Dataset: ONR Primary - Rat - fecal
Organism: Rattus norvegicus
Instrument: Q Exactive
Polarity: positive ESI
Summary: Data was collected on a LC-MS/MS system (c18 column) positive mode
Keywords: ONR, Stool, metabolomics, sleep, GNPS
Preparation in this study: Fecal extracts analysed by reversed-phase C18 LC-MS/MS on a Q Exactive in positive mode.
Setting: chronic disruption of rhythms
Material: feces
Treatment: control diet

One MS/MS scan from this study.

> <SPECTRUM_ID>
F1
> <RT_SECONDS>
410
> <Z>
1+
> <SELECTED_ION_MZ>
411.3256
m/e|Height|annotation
80.9481|12|
95.0854|24|C7H11+
107.0857|25|C8H11+
121.1017|11|C9H13+
149.0964|100|C10H13O+
151.0760|25|C9H11O2+
177.0909|12|C11H13O2+
289.2164|34|C19H29O2+
307.2264|11|
411.3271|44|C28H43O2+ precursor
Annotation: The ion is C28H43O2+.
